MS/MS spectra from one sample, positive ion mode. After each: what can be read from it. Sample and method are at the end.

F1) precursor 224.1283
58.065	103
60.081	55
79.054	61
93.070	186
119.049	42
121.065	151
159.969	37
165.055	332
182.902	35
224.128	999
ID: Composition C12H18NO3+; not identified further. Confidence 1.00. It comes off at 134 s.
Peak assignments: m/z 224.128 C12H18NO3+ (precursor); m/z 165.055 C9H9O3+ (loss of C3H9N); m/z 121.065 C8H9O+ (loss of C4H9NO2); m/z 119.049 C8H7O+ (loss of C4H11NO2); m/z 93.070 C7H9+ (loss of C5H9NO3); m/z 79.054 C6H7+ (loss of C6H11NO3); m/z 60.081 C3H10N+ (loss of C9H8O3); m/z 58.065 C3H8N+ (loss of C9H10O3)

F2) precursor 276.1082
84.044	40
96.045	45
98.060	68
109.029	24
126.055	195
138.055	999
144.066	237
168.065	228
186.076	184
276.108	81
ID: Composition C11H18NO7+; not identified further. Class: Organooxygen compounds. Confidence 1.00. It comes off at 135 s.
Peak assignments: m/z 276.108 C11H18NO7+ (precursor); m/z 186.076 C8H12NO4+ (loss of C3H6O3); m/z 168.065 C8H10NO3+ (loss of C3H8O4); m/z 144.066 C6H10NO3+ (loss of C5H8O4); m/z 138.055 C7H8NO2+ (loss of C4H10O5); m/z 126.055 C6H8NO2+ (loss of C5H10O5); m/z 98.060 C5H8NO+ (loss of C6H10O6); m/z 96.045 C5H6NO+ (loss of C6H12O6)

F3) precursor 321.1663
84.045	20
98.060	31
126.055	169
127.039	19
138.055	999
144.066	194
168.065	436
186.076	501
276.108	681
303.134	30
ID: Composition C13H25N2O7+; not identified further. Class: Organooxygen compounds. Confidence 1.00. It comes off at 136 s.
Peak assignments: m/z 276.108 C11H18NO7+ (loss of C2H7N); m/z 186.076 C8H12NO4+ (loss of C5H13NO3); m/z 168.065 C8H10NO3+ (loss of C5H15NO4); m/z 144.066 C6H10NO3+ (loss of C7H15NO4); m/z 138.055 C7H8NO2+ (loss of C6H17NO5); m/z 126.055 C6H8NO2+ (loss of C7H17NO5)

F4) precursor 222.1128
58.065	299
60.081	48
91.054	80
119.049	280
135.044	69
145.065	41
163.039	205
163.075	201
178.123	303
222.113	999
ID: Composition C12H16NO3+; not identified further. Confidence 1.00. It comes off at 137 s.
Ranked candidates for C12H16NO3 [M]+: C[N+](C)(C)CC(=O)c1ccc(C(=O)O)cc1 (in silico) 0.09; C[N+](C)(C)C(C(=O)O)C(=O)c1ccccc1 (in silico) 0.07; not listed 0.84
Peak assignments: m/z 222.113 C12H16NO3+ (precursor); m/z 178.123 C11H16NO+ (loss of CO2); m/z 163.075 C10H11O2+ (loss of C2H5NO); m/z 163.039 C9H7O3+ (loss of C3H9N); m/z 145.065 C10H9O+ (loss of C2H7NO2); m/z 135.044 C8H7O2+ (loss of C4H9NO); m/z 119.049 C8H7O+ (loss of C4H9NO2); m/z 91.054 C7H7+ (loss of C5H9NO3); m/z 60.081 C3H10N+ (loss of C9H6O3); m/z 58.065 C3H8N+ (loss of C9H8O3)

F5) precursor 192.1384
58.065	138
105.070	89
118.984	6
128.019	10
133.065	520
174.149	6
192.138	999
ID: Composition C12H18NO+; not identified further. Confidence 0.91. It comes off at 139 s.
Peak assignments: m/z 192.138 C12H18NO+ (precursor); m/z 133.065 C9H9O+ (loss of C3H9N); m/z 105.070 C8H9+ (loss of C4H9NO); m/z 58.065 C3H8N+ (loss of C9H10O)

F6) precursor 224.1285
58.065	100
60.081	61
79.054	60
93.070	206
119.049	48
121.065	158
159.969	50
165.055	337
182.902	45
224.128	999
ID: Composition C12H18NO3+; not identified further. Confidence 1.00. It comes off at 140 s.
Peak assignments: m/z 224.128 C12H18NO3+ (precursor); m/z 165.055 C9H9O3+ (loss of C3H9N); m/z 121.065 C8H9O+ (loss of C4H9NO2); m/z 119.049 C8H7O+ (loss of C4H11NO2); m/z 93.070 C7H9+ (loss of C5H9NO3); m/z 79.054 C6H7+ (loss of C6H11NO3); m/z 60.081 C3H10N+ (loss of C9H8O3); m/z 58.065 C3H8N+ (loss of C9H10O3)

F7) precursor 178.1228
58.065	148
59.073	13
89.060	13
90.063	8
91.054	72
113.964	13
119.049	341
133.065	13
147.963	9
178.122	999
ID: Composition C11H16NO+; not identified further. Confidence 1.00. It comes off at 140 s.
Ranked candidates for C11H16NO [M]+: (3-formylphenyl)methyl-trimethylazanium, C[N+](C)(C)Cc1cccc(C=O)c1 0.15; (2-formylphenyl)methyl-trimethylazanium, C[N+](C)(C)Cc1ccccc1C=O 0.15; trimethyl(phenacyl)azanium, C[N+](C)(C)CC(=O)c1ccccc1 0.15; (4-formylphenyl)methyl-trimethylazanium, C[N+](C)(C)Cc1ccc(C=O)cc1 0.04; not listed 0.51
Peak assignments: m/z 178.122 C11H16NO+ (precursor); m/z 119.049 C8H7O+ (loss of C3H9N); m/z 91.054 C7H7+ (loss of C4H9NO); m/z 58.065 C3H8N+ (loss of C8H8O)

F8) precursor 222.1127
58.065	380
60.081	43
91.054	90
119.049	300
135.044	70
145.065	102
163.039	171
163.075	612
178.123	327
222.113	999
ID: Composition C12H16NO3+; not identified further. Confidence 1.00. It comes off at 144 s.
Ranked candidates for C12H16NO3 [M]+: C[N+](C)(C)CC(=O)c1ccc(C(=O)O)cc1 (in silico) 0.14; not listed 0.86
Peak assignments: m/z 222.113 C12H16NO3+ (precursor); m/z 178.123 C11H16NO+ (loss of CO2); m/z 163.075 C10H11O2+ (loss of C2H5NO); m/z 163.039 C9H7O3+ (loss of C3H9N); m/z 145.065 C10H9O+ (loss of C2H7NO2); m/z 135.044 C8H7O2+ (loss of C4H9NO); m/z 119.049 C8H7O+ (loss of C4H9NO2); m/z 91.054 C7H7+ (loss of C5H9NO3); m/z 60.081 C3H10N+ (loss of C9H6O3); m/z 58.065 C3H8N+ (loss of C9H8O3)

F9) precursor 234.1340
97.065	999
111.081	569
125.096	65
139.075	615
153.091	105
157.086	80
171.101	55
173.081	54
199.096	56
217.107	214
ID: Composition C10H20NO5+; not identified further. Confidence 1.00. It comes off at 145 s.
Peak assignments: m/z 217.107 C10H17O5+ (loss of NH3); m/z 199.096 C10H15O4+ (loss of H2O + NH3); m/z 173.081 C8H13O4+ (loss of C2H7NO); m/z 171.101 C9H15O3+ (loss of CH5NO2); m/z 157.086 C8H13O3+ (loss of C2H7NO2); m/z 153.091 C9H13O2+ (loss of CH7NO3); m/z 139.075 C8H11O2+ (loss of C2H9NO3); m/z 125.096 C8H13O+ (loss of C2H7NO4); m/z 111.081 C7H11O+ (loss of C3H9NO4); m/z 97.065 C6H9O+ (loss of C4H11NO4)

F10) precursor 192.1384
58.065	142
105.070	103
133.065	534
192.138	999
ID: Composition C12H18NO+; not identified further. Confidence 0.91. It comes off at 145 s.
Ranked candidates for C12H18NO [M]+: (4-acetylphenyl)methyl-trimethylazanium, CC(=O)c1ccc(C[N+](C)(C)C)cc1 0.30; not listed 0.70
Peak assignments: m/z 192.138 C12H18NO+ (precursor); m/z 133.065 C9H9O+ (loss of C3H9N); m/z 105.070 C8H9+ (loss of C4H9NO); m/z 58.065 C3H8N+ (loss of C9H10O)

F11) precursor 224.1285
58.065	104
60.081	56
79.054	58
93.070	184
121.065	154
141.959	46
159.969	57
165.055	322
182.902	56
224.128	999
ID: Composition C12H18NO3+; not identified further. Confidence 1.00. It comes off at 146 s.
Peak assignments: m/z 224.128 C12H18NO3+ (precursor); m/z 165.055 C9H9O3+ (loss of C3H9N); m/z 121.065 C8H9O+ (loss of C4H9NO2); m/z 93.070 C7H9+ (loss of C5H9NO3); m/z 79.054 C6H7+ (loss of C6H11NO3); m/z 60.081 C3H10N+ (loss of C9H8O3); m/z 58.065 C3H8N+ (loss of C9H10O3)

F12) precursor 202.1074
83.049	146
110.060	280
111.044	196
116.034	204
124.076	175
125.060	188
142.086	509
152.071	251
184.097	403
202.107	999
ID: Composition C9H16NO4+; not identified further. Confidence 0.99. It comes off at 148 s.
Peak assignments: m/z 202.107 C9H16NO4+ (precursor); m/z 184.097 C9H14NO3+ (loss of H2O); m/z 152.071 C8H10NO2+ (loss of CH6O2); m/z 142.086 C7H12NO2+ (loss of C2H4O2); m/z 125.060 C7H9O2+ (loss of C2H7NO2); m/z 124.076 C7H10NO+ (loss of C2H6O3); m/z 116.034 C4H6NO3+ (loss of C5H10O); m/z 111.044 C6H7O2+ (loss of C3H9NO2); m/z 110.060 C6H8NO+ (loss of C3H8O3); m/z 83.049 C5H7O+ (loss of C4H9NO3)

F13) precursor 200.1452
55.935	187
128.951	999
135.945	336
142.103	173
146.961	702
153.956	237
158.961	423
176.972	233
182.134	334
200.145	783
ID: No annotation. It comes off at 148 s.

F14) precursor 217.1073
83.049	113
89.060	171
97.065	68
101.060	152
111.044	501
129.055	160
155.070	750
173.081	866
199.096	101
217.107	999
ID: Composition C10H17O5+; not identified further. Confidence 0.99. It comes off at 151 s.
Peak assignments: m/z 217.107 C10H17O5+ (precursor); m/z 199.096 C10H15O4+ (loss of H2O); m/z 173.081 C8H13O4+ (loss of C2H4O); m/z 155.070 C8H11O3+ (loss of C2H6O2); m/z 129.055 C6H9O3+ (loss of C4H8O2); m/z 111.044 C6H7O2+ (loss of C4H10O3); m/z 101.060 C5H9O2+ (loss of C5H8O3); m/z 97.065 C6H9O+ (loss of C4H8O4); m/z 89.060 C4H9O2+ (loss of C6H8O3); m/z 83.049 C5H7O+ (loss of C5H10O4)

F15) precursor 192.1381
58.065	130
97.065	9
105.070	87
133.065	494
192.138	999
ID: Composition C12H18NO+; not identified further. Confidence 0.91. It comes off at 152 s.
Ranked candidates for C12H18NO [M]+: (4-acetylphenyl)methyl-trimethylazanium, CC(=O)c1ccc(C[N+](C)(C)C)cc1 0.30; not listed 0.70
Peak assignments: m/z 192.138 C12H18NO+ (precursor); m/z 133.065 C9H9O+ (loss of C3H9N); m/z 105.070 C8H9+ (loss of C4H9NO); m/z 58.065 C3H8N+ (loss of C9H10O)

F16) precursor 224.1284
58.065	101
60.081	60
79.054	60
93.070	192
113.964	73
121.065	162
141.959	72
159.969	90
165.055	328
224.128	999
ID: Composition C12H18NO3+; not identified further. Confidence 1.00. It comes off at 152 s.
Peak assignments: m/z 224.128 C12H18NO3+ (precursor); m/z 165.055 C9H9O3+ (loss of C3H9N); m/z 121.065 C8H9O+ (loss of C4H9NO2); m/z 93.070 C7H9+ (loss of C5H9NO3); m/z 79.054 C6H7+ (loss of C6H11NO3); m/z 60.081 C3H10N+ (loss of C9H8O3); m/z 58.065 C3H8N+ (loss of C9H10O3)

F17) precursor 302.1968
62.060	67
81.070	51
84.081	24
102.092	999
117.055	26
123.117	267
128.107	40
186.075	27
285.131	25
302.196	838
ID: C15H28NO5+; most likely C15H27NO5 as [M+H]+. No structure assigned. Confidence 0.97. It comes off at 153 s.
Ranked candidates for C15H27NO5 [M+H]+: CC1(C)CC(OC(=O)CCC(=O)O)CC(C)(C)N1CCO 0.53; CC1(C)CC(O)CC(C)(C)N1CCOC(=O)CCC(=O)O 0.05; CCON1C(C)(C)CC(OC(=O)CCC(=O)O)CC1(C)C 0.04; CC(O)N1C(C)(C)CC(OC(=O)CCC(=O)O)CC1(C)C 0.03; not listed 0.35
Peak assignments: m/z 302.196 C15H28NO5+ (precursor); m/z 128.107 C7H14NO+ (loss of C8H14O4); m/z 123.117 C9H15+ (loss of C6H13NO5); m/z 102.092 C5H12NO+; m/z 81.070 C6H9+; m/z 62.060 C2H8NO+

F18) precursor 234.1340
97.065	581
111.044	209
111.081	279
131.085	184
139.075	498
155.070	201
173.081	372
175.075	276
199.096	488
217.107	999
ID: Composition C10H20NO5+; not identified further. Confidence 1.00. It comes off at 154 s.
Peak assignments: m/z 217.107 C10H17O5+ (loss of NH3); m/z 199.096 C10H15O4+ (loss of H2O + NH3); m/z 173.081 C8H13O4+ (loss of C2H7NO); m/z 155.070 C8H11O3+ (loss of C2H9NO2); m/z 139.075 C8H11O2+ (loss of C2H9NO3); m/z 111.081 C7H11O+ (loss of C3H9NO4); m/z 111.044 C6H7O2+ (loss of C4H13NO3); m/z 97.065 C6H9O+ (loss of C4H11NO4)

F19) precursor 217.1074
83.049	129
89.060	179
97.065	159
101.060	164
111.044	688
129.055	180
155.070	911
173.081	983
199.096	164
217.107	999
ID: Composition C10H17O5+; not identified further. Confidence 0.99. It comes off at 157 s.
Peak assignments: m/z 217.107 C10H17O5+ (precursor); m/z 199.096 C10H15O4+ (loss of H2O); m/z 173.081 C8H13O4+ (loss of C2H4O); m/z 155.070 C8H11O3+ (loss of C2H6O2); m/z 129.055 C6H9O3+ (loss of C4H8O2); m/z 111.044 C6H7O2+ (loss of C4H10O3); m/z 101.060 C5H9O2+ (loss of C5H8O3); m/z 97.065 C6H9O+ (loss of C4H8O4); m/z 89.060 C4H9O2+ (loss of C6H8O3); m/z 83.049 C5H7O+ (loss of C5H10O4)

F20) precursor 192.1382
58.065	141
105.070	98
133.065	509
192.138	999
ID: Composition C12H18NO+; not identified further. Confidence 0.91. It comes off at 158 s.
Ranked candidates for C12H18NO [M]+: (4-acetylphenyl)methyl-trimethylazanium, CC(=O)c1ccc(C[N+](C)(C)C)cc1 0.30; not listed 0.70
Peak assignments: m/z 192.138 C12H18NO+ (precursor); m/z 133.065 C9H9O+ (loss of C3H9N); m/z 105.070 C8H9+ (loss of C4H9NO); m/z 58.065 C3H8N+ (loss of C9H10O)

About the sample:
Study organism: Cyanobacteria
Instrument: Q Exactive
Study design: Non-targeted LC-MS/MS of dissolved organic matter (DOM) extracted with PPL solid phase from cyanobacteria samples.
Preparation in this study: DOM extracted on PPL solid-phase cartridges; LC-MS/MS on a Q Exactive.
Material: dissolved organic matter PPL extract
Extract: PPL solid phase extraction
Title: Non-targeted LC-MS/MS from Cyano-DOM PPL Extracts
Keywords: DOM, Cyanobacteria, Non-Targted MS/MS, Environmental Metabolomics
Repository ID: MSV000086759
